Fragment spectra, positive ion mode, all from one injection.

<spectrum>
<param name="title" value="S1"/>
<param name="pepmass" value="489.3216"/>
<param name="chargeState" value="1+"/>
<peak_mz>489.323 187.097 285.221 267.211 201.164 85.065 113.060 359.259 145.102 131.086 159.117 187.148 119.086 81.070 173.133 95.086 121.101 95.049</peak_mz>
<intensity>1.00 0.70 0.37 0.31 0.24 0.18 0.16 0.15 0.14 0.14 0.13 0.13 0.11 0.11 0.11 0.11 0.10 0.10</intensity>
<label>"precursor" "C9H15O4+" "C20H29O+" "C20H27+" "C15H21+" "C5H9O+" "C6H9O2+" "C23H35O3+" "C11H13+" "C10H11+" "C12H15+" "C14H19+" "C9H11+" "C6H9+" "C13H17+" "C7H11+" "C9H13+" "C6H7O+"</label>
</spectrum>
Composition C29H45O6+; not identified further. Confidence 0.94. Observed at 10.4 min.

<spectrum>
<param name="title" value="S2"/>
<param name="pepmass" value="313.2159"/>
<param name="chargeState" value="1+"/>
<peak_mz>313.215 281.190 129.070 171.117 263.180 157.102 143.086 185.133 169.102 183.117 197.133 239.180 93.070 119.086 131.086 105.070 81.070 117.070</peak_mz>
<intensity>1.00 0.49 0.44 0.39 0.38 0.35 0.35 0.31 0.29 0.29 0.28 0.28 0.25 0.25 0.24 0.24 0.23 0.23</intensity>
<label>"precursor" "C20H25O+ loss of CH4O" "C10H9+" "C13H15+" "C20H23+ loss of CH6O2" "C12H13+" "C11H11+" "C14H17+" "C13H13+" "C14H15+" "C15H17+" "C18H23+ loss of C3H6O2" "C7H9+" "C9H11+" "C10H11+" "C8H9+" "C6H9+" "C9H9+"</label>
</spectrum>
Composition C21H29O2+; not identified further. Confidence 1.00. Observed at 10.4 min.

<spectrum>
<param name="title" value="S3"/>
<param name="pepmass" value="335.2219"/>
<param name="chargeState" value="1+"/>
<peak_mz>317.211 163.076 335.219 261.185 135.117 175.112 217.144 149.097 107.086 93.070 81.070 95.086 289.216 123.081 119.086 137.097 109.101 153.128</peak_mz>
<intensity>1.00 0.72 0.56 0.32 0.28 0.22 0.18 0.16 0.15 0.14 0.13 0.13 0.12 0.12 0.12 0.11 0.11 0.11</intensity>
<label>"C20H29O3+ loss of H2O" "C10H11O2+" "precursor" "" "C10H15+" "C12H15O+" "" "C10H13O+" "C8H11+" "C7H9+" "C6H9+" "C7H11+" "C19H29O2+ loss of CH2O2" "C8H11O+" "C9H11+" "C9H13O+" "C8H13+" ""</label>
</spectrum>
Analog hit: FA 18:2;O3 | [M+H-2H2O]+ | delta +42.0106 | +C2H2O. That gives C20H31O4+. Treat the relationship as a lead only. Observed at 10.4 min.

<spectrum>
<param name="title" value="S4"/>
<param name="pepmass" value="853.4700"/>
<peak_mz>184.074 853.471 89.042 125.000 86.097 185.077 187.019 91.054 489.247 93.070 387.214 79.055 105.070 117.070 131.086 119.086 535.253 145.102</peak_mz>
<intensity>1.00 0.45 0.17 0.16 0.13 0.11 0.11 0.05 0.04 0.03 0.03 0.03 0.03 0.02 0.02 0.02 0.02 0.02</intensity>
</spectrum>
Unknown. Observed at 10.6 min.

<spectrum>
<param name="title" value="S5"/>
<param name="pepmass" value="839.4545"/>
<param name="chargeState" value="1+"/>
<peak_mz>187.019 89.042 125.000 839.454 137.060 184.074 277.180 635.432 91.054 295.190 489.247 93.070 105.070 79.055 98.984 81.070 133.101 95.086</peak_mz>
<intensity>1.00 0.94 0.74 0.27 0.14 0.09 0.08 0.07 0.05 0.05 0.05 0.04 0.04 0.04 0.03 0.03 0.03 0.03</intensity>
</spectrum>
Not annotated. Observed at 10.6 min.

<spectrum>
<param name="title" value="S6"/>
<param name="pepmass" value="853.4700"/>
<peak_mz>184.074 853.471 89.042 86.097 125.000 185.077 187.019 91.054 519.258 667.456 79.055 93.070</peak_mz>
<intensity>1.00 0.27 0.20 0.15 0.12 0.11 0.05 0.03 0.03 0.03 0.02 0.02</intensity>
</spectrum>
Unknown. Observed at 10.7 min.

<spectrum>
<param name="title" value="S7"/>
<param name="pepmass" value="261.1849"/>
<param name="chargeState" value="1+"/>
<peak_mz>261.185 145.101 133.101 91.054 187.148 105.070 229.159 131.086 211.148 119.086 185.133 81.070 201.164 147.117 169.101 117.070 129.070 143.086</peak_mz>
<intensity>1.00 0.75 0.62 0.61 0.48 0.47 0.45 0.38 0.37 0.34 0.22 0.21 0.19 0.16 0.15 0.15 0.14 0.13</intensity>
<label>"precursor" "C11H13+" "C10H13+" "C7H7+" "C14H19+ loss of C3H6O2" "C8H9+" "C16H21O+ loss of CH4O" "C10H11+" "C16H19+ loss of CH6O2" "C9H11+" "C14H17+ loss of C3H8O2" "C6H9+" "C15H21+ loss of C2H4O2" "C11H15+" "" "C9H9+" "C10H9+" "C11H11+"</label>
</spectrum>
Composition C17H25O2+; not identified further. Confidence 1.00. Observed at 10.7 min.

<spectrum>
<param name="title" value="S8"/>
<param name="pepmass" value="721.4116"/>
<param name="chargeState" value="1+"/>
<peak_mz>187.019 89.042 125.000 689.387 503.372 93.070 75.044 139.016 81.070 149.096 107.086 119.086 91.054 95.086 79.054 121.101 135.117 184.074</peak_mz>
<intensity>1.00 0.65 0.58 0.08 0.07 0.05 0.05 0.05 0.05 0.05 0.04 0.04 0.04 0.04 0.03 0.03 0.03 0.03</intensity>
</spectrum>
No annotation. Observed at 10.7 min.

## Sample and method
Organism or sample type: Pseudo-nitzschia delicatissima
Mass spectrometer: Q-Exactive
Material: culture dissolved organic matter
Extract: unfiltered
Data set: Pseudonitzschia Metabolomes
MassIVE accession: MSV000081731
